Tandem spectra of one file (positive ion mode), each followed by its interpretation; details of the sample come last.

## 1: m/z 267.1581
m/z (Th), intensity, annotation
89.0596, 81, 
105.0698, 4, C8H9+
107.0488, 14, C7H7O+
133.0646, 9, C9H9O+
133.0856, 59, 
135.0801, 100, C9H11O+
161.0958, 24, C11H13O+
267.1584, 36, precursor
What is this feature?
Composition C15H23O4+; not identified further. Confidence 1.00. It comes off at 3.8 min.

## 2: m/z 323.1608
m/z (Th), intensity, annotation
81.0699, 4, C6H9+
83.0855, 71, C6H11+
87.0440, 14, C4H7O2+
97.1010, 22, C7H13+
98.9840, 100, H4O4P+
Annotation?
Ion C14H28O6P+, likely [M+H]+ of C14H27O6P; structure open. Likely class: Organic phosphoric acids and derivatives. Confidence 0.97. It comes off at 3.8 min.
Possible structures for C14H27O6P [M+H]+ (probability): 10-Methacryloyloxydecyl dihydrogen phosphate, C=C(C)C(=O)OCCCCCCCCCCOP(=O)(O)O 46%; 10-phosphonooxydecyl but-2-enoate, CC=CC(=O)OCCCCCCCCCCOP(=O)(O)O 10%; 2-phosphonooxydecyl 2-methylprop-2-enoate, C=C(C)C(=O)OCC(CCCCCCCC)OP(=O)(O)O 3%; other 41%

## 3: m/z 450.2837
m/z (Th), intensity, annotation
89.0596, 11, 
107.0489, 9, C7H7O+
133.0856, 6, 
135.0801, 100, C9H11O+
136.0835, 51, 
161.0960, 5, C11H13O+
179.1063, 74, C11H15O2+
180.1097, 59, 
223.1326, 59, C13H19O3+
224.1360, 64, 
267.1584, 8, C15H23O4+
268.1619, 11, 
What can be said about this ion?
Ion C25H40NO6+, likely [M+NH4]+ of C25H36O6; structure open. Confidence 0.93. It comes off at 3.8 min.

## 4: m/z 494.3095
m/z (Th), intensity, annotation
89.0596, 34, 
133.0856, 32, 
134.0889, 9, 
135.0801, 100, C9H11O+
136.0835, 43, 
161.0958, 15, C11H13O+
162.0994, 9, 
179.1063, 31, C11H15O2+
180.1098, 16, 
223.1326, 73, C13H19O3+
224.1360, 63, 
267.1585, 43, C15H23O4+
268.1619, 54, 
312.1877, 9, 
Best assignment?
Ion C27H44NO7+, likely [M+NH4]+ of C27H40O7; structure open. Confidence 0.95. It comes off at 3.9 min.

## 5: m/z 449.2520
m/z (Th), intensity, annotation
89.0595, 6, 
107.0488, 5, C7H7O+
113.0594, 8, C6H9O2+
133.0858, 6, 
135.0801, 100, C9H11O+
179.1064, 46, C11H15O2+
209.1166, 5, C12H17O3+
223.1325, 50, C13H19O3+
234.8878, 4, 
267.1581, 9, C15H23O4+
Annotation?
Ion C25H37O7+, likely [M+H]+ of C25H36O7; structure open. Likely class: Benzene and substituted derivatives. Confidence 0.97. It comes off at 3.9 min.
Possible structures for C25H36O7 [M+H]+ (probability): CC(C)(c1ccc(OCCOCCO)cc1)c1ccc(OCCOCCOCCO)cc1 (in silico) 14%; CC(C)(c1ccc(OCCOCCO)cc1)c1ccc(OCCOCCO)c(CCO)c1 7%; CC(C)(c1ccc(OCCO)cc1)c1ccc(OCCOCCOCCOCCO)cc1 (in silico) 5%; other 74%

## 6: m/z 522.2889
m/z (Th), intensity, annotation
89.0596, 7, C4H9O2+
113.0595, 100, C6H9O2+
133.0856, 8, C6H13O3+
153.0908, 5, C9H13O2+
181.0856, 23, C10H13O3+
199.0961, 9, C10H15O4+
287.1480, 32, C14H23O6+
331.1744, 9, C16H27O7+
399.2007, 8, 
What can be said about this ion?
Ion C24H44NO11+, likely [M+NH4]+ of C24H40O11; structure open. Likely class: Carboxylic acids and derivatives. Confidence 0.87. It comes off at 3.9 min.

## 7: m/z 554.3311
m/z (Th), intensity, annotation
89.0596, 50, C4H9O2+
107.0489, 4, C7H7O+
121.0644, 4, C8H9O+
133.0646, 5, C9H9O+
133.0856, 37, C6H13O3+
135.0800, 73, C9H11O+
161.0958, 29, C11H13O+
177.1121, 4, C8H17O4+
179.1062, 8, C11H15O2+
205.1219, 9, C13H17O2+
223.1325, 70, C13H19O3+
267.1583, 100, C15H23O4+
311.1841, 51, C17H27O5+
355.2108, 7, C19H31O6+
What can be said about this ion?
Ion C29H48NO9+, likely [M+NH4]+ of C29H44O9; structure open. Likely class: Benzene and substituted derivatives. Confidence 0.98. It comes off at 3.9 min.
Possible structures for C29H44O9 [M+NH4]+ (probability): CC(C)(c1ccc(OCCOCCOCCO)cc1)c1ccc(OCCOCCOCCOCCO)cc1 (in silico) 16%; CC(C)(c1ccc(OCCOCCOCCO)cc1)c1ccc(OCCOCCOCCO)c(CCO)c1 6%; other 78%

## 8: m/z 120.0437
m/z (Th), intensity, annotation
92.0493, 13, C6H6N+
96.0439, 1, 
102.0911, 1, 
108.0442, 1, 
110.0598, 8, 
120.0441, 100, precursor
Annotation?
Ion C7H6NO+, likely [M+H]+ of C7H5NO; structure open. Confidence 0.95. It comes off at 4.0 min.
Possible structures for C7H5NO [M+H]+ (probability): Anthranil, c1ccc2nocc2c1 20%; 2-Hydroxybenzonitrile, N#Cc1ccccc1O 4%; other 76%

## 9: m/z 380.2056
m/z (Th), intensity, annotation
87.0439, 9, C4H7O2+
111.0437, 22, C6H7O2+
125.0593, 24, C7H9O2+
147.0800, 29, C10H11O+
169.0856, 13, C9H13O3+
171.0647, 15, C8H11O4+
197.0803, 30, C10H13O4+
215.0908, 100, C10H15O5+
243.0857, 7, C11H15O6+
245.1529, 6, C16H21O2+
273.1480, 10, C17H21O3+
317.1738, 7, C19H25O4+
345.1689, 64, C20H25O5+
Which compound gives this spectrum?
Ion C20H30NO6+, likely [M+NH4]+ of C20H26O6; structure open. Confidence 0.99. It comes off at 4.0 min.

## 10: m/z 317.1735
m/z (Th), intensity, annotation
87.0439, 37, C4H7O2+
111.0437, 4, C6H7O2+
125.0594, 7, C7H9O2+
133.1012, 4, C10H13+
147.0800, 100, C10H11O+
185.1320, 14, C14H17+
191.1063, 5, C12H15O2+
205.0257, 7, 
215.1067, 7, C14H15O2+
227.1425, 47, C16H19O+
231.1375, 10, C15H19O2+
289.1788, 69, C18H25O3+
317.1738, 16, precursor
What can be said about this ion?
Composition C19H25O4+; not identified further. Confidence 1.00. It comes off at 4.0 min.

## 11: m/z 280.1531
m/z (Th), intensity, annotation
101.0595, 26, C5H9O2+
121.0281, 56, C7H5O2+
134.0598, 7, C8H8NO+
152.0703, 16, C8H10NO2+
162.0546, 100, C9H8NO2+
165.0541, 7, C9H9O3+
180.0655, 4, C9H10NO3+
180.1014, 21, C10H14NO2+
206.0807, 9, C11H12NO3+
262.1433, 5, C15H20NO3+
280.1533, 82, precursor
Annotation?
Ion formula probably C15H22NO4+. Confidence 0.52. It comes off at 4.0 min.

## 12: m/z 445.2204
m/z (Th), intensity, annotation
87.0438, 7, C4H7O2+
107.0487, 4, C7H7O+
135.0799, 54, C9H11O+
143.0698, 100, C7H11O3+
173.0955, 16, C12H13O+
209.1165, 51, C12H17O3+
Annotation?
Ion C25H33O7+, likely [M+H]+ of C25H32O7; structure open. Likely class: Benzene and substituted derivatives. Confidence 0.98. It comes off at 4.1 min.
Possible structures for C25H32O7 [M+H]+ (probability): C=C(C)C(=O)OCC(O)COc1ccc(C(C)(C)c2ccc(OCC(O)CO)cc2)cc1 (in silico) 19%; CC=CC(=O)OCC(O)COc1ccc(C(C)(C)c2ccc(OCC(O)CO)cc2)cc1 (in silico) 3%; other 78%

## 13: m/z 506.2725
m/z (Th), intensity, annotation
87.0440, 5, C4H7O2+
101.0596, 5, C5H9O2+
113.0594, 86, C6H9O2+
135.0801, 70, C9H11O+
143.0700, 100, C7H11O3+
173.0957, 23, C12H13O+
179.1062, 70, C11H15O2+
191.1064, 5, C12H15O2+
209.1168, 64, C12H17O3+
223.1323, 18, C13H19O3+
253.1430, 27, C14H21O4+
271.0872, 8, 
277.1428, 9, C16H21O4+
321.1682, 7, C18H25O5+
What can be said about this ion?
Ion C27H40NO8+, likely [M+NH4]+ of C27H36O8; structure open. Likely class: Benzene and substituted derivatives. Confidence 0.94. It comes off at 4.1 min.

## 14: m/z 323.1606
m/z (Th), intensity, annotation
81.0698, 4, C6H9+
83.0854, 69, C6H11+
87.0439, 14, C4H7O2+
97.1010, 21, C7H13+
98.9839, 100, H4O4P+
What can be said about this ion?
Ion C14H28O6P+, likely [M+H]+ of C14H27O6P; structure open. Likely class: Organic phosphoric acids and derivatives. Confidence 0.97. It comes off at 4.2 min.
Possible structures for C14H27O6P [M+H]+ (probability): 10-Methacryloyloxydecyl dihydrogen phosphate, C=C(C)C(=O)OCCCCCCCCCCOP(=O)(O)O 46%; 10-phosphonooxydecyl but-2-enoate, CC=CC(=O)OCCCCCCCCCCOP(=O)(O)O 10%; 2-phosphonooxydecyl 2-methylprop-2-enoate, C=C(C)C(=O)OCC(CCCCCCCC)OP(=O)(O)O 3%; other 41%

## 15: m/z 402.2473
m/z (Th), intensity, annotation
89.0596, 14, C4H9O2+
109.1008, 11, C8H13+
113.0594, 100, C6H9O2+
123.1165, 55, C9H15+
129.0544, 17, C6H9O3+
133.0855, 17, C6H13O3+
151.1113, 52, C10H15O+
189.1119, 11, C9H17O4+
207.1382, 11, C13H19O2+
211.1322, 28, C12H19O3+
217.1062, 11, C10H17O5+
235.1329, 15, 
297.1689, 15, C16H25O5+
385.2213, 65, C20H33O7+
Which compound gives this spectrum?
Ion C20H36NO7+, likely [M+NH4]+ of C20H32O7; structure open. Confidence 0.85. It comes off at 4.2 min.

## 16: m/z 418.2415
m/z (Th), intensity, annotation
101.0595, 15, C5H9O2+
111.0437, 34, C6H7O2+
129.0542, 45, C6H9O3+
135.0800, 14, C9H11O+
147.0648, 29, C6H11O4+
179.1062, 7, C11H15O2+
183.1010, 20, C10H15O3+
201.1115, 100, C10H17O4+
223.1325, 6, C13H19O3+
255.1582, 5, C14H23O4+
329.1584, 12, C16H25O7+
401.2159, 32, C20H33O8+
What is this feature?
Composition C20H36NO8+; not identified further. Confidence 1.00. It comes off at 4.3 min.

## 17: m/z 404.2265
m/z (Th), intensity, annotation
81.0698, 17, C6H9+
109.0645, 13, C7H9O+
113.0594, 100, C6H9O2+
141.0905, 47, C8H13O2+
169.0855, 8, C9H13O3+
181.0854, 10, C10H13O3+
187.0960, 8, C9H15O4+
213.1116, 67, C11H17O4+
Identity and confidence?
Ion C19H34NO8+, likely [M+NH4]+ of C19H30O8; structure open. Likely class: Carboxylic acids and derivatives. Confidence 0.98. It comes off at 4.5 min.

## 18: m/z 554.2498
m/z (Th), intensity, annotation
107.0488, 5, C7H7O+
135.0800, 65, C9H11O+
143.0699, 67, C7H11O3+
173.0957, 10, C12H13O+
209.0733, 14, C12H14ClO+
209.1167, 100, C12H17O3+
277.1428, 5, C16H21O4+
301.1188, 14, C15H22ClO4+
369.1456, 17, C19H26ClO5+
519.2130, 6, C28H36ClO7+
What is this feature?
Ion C28H41ClNO8+, likely [M+NH4]+ of C28H37ClO8; structure open. Likely class: Benzene and substituted derivatives. Confidence 0.96. It comes off at 4.5 min.

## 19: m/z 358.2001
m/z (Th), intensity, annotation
99.0439, 35, C5H7O2+
119.0850, 6, C9H11+
121.1007, 4, C9H13+
133.0644, 100, C9H9O+
134.0678, 58, 
135.0800, 7, C9H11O+
145.1011, 5, C11H13+
171.1165, 20, C13H15+
172.1196, 25, 
181.1208, 5, 
191.1061, 97, C12H15O2+
283.1085, 4, 
What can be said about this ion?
Composition C21H28NO4+; not identified further. Confidence 0.95. It comes off at 4.6 min.

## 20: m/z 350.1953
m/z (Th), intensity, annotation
111.0437, 8, C6H7O2+
125.0593, 76, C7H9O2+
147.0800, 6, C10H11O+
153.0542, 5, C8H9O3+
157.0855, 29, C8H13O3+
185.0803, 100, C9H13O4+
231.0857, 18, 
Identity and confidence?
Ion formula probably C19H28NO5+. Confidence 0.51. It comes off at 4.6 min.

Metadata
Organism or sample type: Homo sapiens
Mass spectrometer: Q Exactive
Run details: method: C18 reverse phase, ESI positive, Q Exactive; extract: methanol-water (1:1); clinical group: no disease reported; material: tooth powder
Data set: phase2 1000 teeth
Repository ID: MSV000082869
